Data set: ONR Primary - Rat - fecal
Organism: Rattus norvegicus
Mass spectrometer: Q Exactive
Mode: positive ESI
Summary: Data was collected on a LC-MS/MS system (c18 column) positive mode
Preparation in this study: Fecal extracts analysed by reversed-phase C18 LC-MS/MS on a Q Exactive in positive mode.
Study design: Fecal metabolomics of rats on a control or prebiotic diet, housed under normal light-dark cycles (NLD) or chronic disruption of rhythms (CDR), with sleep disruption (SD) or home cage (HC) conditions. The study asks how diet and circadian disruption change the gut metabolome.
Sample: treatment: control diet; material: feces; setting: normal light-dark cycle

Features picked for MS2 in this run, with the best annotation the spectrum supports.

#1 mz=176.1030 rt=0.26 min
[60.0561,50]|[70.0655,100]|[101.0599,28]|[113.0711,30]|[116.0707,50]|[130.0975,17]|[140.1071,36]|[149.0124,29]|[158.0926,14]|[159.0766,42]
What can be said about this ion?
Ion C6H14N3O3+, likely [M+H]+ of C6H13N3O3; structure open. Estimated probability 0.96.
Peak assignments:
70.0655 C4H8N+
101.0599 C5H9O2+
113.0711 C5H9N2O+
116.0707 C5H10NO2+
130.0975 C5H12N3O+
158.0926 C6H12N3O2+
159.0766 C6H11N2O3+
Structure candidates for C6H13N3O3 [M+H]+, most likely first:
Citrulline, NC(=O)NCCCC(N)C(=O)O, p=30%
5-Guanidino-2-hydroxypentanoic acid, N=C(N)NCCCC(O)C(=O)O, p=11%
none of these, p=59%

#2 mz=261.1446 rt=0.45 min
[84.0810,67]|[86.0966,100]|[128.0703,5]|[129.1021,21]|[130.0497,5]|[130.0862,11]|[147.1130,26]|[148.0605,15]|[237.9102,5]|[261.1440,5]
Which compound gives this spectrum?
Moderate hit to Leu-Glu, CC(C)CC(N)C(=O)NC(CCC(=O)O)C(=O)O; C11H20N2O5 as [M+H]+. The formula is firmer than the structure.
Peak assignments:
84.0810 C5H10N+
86.0966 C5H12N+
129.1021 C6H13N2O+
130.0497 C5H8NO3+
130.0862 C6H12NO2+
147.1130 C6H15N2O2+
148.0605 C5H10NO4+
261.1440 C11H21N2O5+ precursor

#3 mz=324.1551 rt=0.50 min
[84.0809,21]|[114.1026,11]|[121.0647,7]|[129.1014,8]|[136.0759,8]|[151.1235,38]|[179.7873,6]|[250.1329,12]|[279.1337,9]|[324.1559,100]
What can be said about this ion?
Composition C15H22N3O5+; not identified further. Another ion of the same compound would help confirm this. Estimated probability 0.94.
Peak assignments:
84.0809 C5H10N+
114.1026 C5H12N3+
121.0647 C8H9O+
136.0759 C8H10NO+
151.1235 C9H15N2+
279.1337 C14H19N2O4+
324.1559 C15H22N3O5+ precursor

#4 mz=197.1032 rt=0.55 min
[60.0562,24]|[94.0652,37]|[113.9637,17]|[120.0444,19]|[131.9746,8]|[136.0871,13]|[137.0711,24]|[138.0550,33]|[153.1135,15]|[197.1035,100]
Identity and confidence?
Tentative composition C8H13N4O2+. Estimated probability 0.75.
Peak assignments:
94.0652 C6H8N+
120.0444 C7H6NO+
136.0871 C7H10N3+
137.0711 C7H9N2O+
138.0550 C7H8NO2+
153.1135 C7H13N4+
197.1035 C8H13N4O2+ precursor

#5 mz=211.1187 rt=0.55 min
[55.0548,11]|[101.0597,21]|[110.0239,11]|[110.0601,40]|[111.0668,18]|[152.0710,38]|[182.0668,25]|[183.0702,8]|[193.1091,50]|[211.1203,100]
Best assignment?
Composition C9H15N4O2+; not identified further. Estimated probability 0.92.
Peak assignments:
55.0548 C4H7+
101.0597 C5H9O2+
110.0239 C5H4NO2+
110.0601 C6H8NO+
111.0668 C4H7N4+
152.0710 C8H10NO2+
193.1091 C9H13N4O+
211.1203 C9H15N4O2+ precursor

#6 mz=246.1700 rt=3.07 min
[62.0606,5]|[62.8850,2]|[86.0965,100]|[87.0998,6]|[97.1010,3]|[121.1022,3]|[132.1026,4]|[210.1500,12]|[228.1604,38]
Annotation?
Composition C12H24NO4+; not identified further. Estimated probability 1.00.
Peak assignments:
62.0606 C2H8NO+
86.0965 C5H12N+
210.1500 C12H20NO2+
228.1604 C12H22NO3+

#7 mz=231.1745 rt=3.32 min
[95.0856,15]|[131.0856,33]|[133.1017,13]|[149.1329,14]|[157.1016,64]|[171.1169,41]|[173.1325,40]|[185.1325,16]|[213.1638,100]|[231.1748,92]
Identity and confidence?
Composition C16H23O+; not identified further. Estimated probability 1.00.
Peak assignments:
95.0856 C7H11+
131.0856 C10H11+
133.1017 C10H13+
149.1329 C11H17+
157.1016 C12H13+
171.1169 C13H15+
173.1325 C13H17+
185.1325 C14H17+
213.1638 C16H21+
231.1748 C16H23O+ precursor

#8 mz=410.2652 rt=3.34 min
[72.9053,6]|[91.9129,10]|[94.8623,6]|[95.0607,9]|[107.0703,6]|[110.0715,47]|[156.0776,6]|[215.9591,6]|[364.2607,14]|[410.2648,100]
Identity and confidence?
Ion C21H36N3O5+, likely [M+H]+ of C21H35N3O5; structure open. Estimated probability 0.91.
Peak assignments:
95.0607 C5H7N2+
107.0703 C4H11O3+
110.0715 C5H8N3+
156.0776 C6H10N3O2+
364.2607 C20H34N3O3+
410.2648 C21H36N3O5+ precursor
Structure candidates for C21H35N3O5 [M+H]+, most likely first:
O=C(O)CCCCCCCCCCCCCC(=O)NC(Cc1cnc[nH]1)C(=O)O (in silico), p=21%
none of these, p=79%

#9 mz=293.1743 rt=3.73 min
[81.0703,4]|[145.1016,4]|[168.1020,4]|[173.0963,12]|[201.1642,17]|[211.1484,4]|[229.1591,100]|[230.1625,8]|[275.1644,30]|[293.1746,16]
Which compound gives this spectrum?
Tentative composition C17H25O4+. Estimated probability 0.80.
Peak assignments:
145.1016 C11H13+
173.0963 C12H13O+
201.1642 C15H21+
211.1484 C16H19+
229.1591 C16H21O+
275.1644 C17H23O3+
293.1746 C17H25O4+ precursor

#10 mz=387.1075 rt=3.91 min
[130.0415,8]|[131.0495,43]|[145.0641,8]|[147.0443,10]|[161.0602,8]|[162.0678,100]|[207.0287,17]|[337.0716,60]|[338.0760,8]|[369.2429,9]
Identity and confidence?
[M+H]+ of C20H18O8. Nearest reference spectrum Cleomiscosin A, COc1cc(C2Oc3c(OC)cc4ccc(=O)oc4c3OC2CO)ccc1O; the fit is partial, so an isomer is as likely.
Peak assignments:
131.0495 C9H7O+
145.0641 C10H9O+
147.0443 C9H7O2+
161.0602 C10H9O2+
162.0678 C10H10O2+•
207.0287 C10H7O5+
337.0716 C19H13O6+

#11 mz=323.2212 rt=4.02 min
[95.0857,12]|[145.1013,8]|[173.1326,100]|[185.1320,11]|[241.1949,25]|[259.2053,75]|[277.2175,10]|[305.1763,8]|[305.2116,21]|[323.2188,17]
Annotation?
Composition C19H31O4+; not identified further. Estimated probability 0.99.
Peak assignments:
95.0857 C7H11+
145.1013 C11H13+
173.1326 C13H17+
241.1949 C18H25+
259.2053 C18H27O+
277.2175 C18H29O2+
305.2116 C19H29O3+
323.2188 C19H31O4+ precursor

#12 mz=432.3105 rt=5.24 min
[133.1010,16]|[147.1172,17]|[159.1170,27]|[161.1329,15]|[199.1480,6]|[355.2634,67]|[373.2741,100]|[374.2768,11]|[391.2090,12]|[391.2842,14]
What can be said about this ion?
Composition C26H42NO4+; not identified further. Another ion of the same compound would help confirm this. Estimated probability 0.91.
Peak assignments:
133.1010 C10H13+
147.1172 C11H15+
159.1170 C12H15+
161.1329 C12H17+
199.1480 C15H19+
355.2634 C24H35O2+
373.2741 C24H37O3+
391.2842 C24H39O4+

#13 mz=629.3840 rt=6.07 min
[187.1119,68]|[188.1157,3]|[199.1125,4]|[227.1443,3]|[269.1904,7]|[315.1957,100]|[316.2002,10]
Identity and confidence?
Composition C40H53O6+; not identified further. Estimated probability 0.96.
Peak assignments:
187.1119 C13H15O+
269.1904 C19H25O+
315.1957 C20H27O3+

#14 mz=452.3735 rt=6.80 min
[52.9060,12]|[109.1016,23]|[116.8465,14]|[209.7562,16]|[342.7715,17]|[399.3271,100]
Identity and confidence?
Composition C27H50NO4+; not identified further. Estimated probability 0.96.
Peak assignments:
109.1016 C8H13+
399.3271 C27H43O2+

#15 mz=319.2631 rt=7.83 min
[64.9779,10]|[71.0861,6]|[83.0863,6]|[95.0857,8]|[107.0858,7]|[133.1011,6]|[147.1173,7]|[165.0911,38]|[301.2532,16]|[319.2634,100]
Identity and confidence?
Tentative composition C21H35O2+. Estimated probability 0.89.
Peak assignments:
71.0861 C5H11+
83.0863 C6H11+
95.0857 C7H11+
107.0858 C8H11+
133.1011 C10H13+
147.1173 C11H15+
165.0911 C10H13O2+
301.2532 C21H33O+
319.2634 C21H35O2+ precursor
Structure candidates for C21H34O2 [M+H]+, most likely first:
CCCC(C)CCCC1(C)CCc2c(C)c(O)c(C)c(C)c2O1, p=7%
15-Phenylpentadecanoic acid, O=C(O)CCCCCCCCCCCCCCc1ccccc1, p=4%
3alpha-hydroxy-5alpha-pregnan-20-one, CC(=O)C1CCC2C3CCC4CC(O)CCC4(C)C3CCC12C, p=4%
none of these, p=85%

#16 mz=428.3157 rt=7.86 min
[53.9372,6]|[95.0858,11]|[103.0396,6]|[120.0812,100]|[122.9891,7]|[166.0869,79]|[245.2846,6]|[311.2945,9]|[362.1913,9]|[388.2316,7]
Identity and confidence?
Ion C27H42NO3+, likely [M+H]+ of C27H41NO3; structure open. Estimated probability 0.93.
Peak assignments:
95.0858 C7H11+
103.0396 C4H7O3+
120.0812 C8H10N+
166.0869 C9H12NO2+

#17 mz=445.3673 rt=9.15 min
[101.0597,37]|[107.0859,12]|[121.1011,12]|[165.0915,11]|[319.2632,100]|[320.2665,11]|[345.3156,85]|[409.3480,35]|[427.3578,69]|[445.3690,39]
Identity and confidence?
Composition C29H49O3+; not identified further. Estimated probability 0.99.
Peak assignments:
101.0597 C5H9O2+
107.0859 C8H11+
121.1011 C9H13+
165.0915 C10H13O2+
319.2632 C21H35O2+
345.3156 C24H41O+
409.3480 C29H45O+
427.3578 C29H47O2+
445.3690 C29H49O3+ precursor
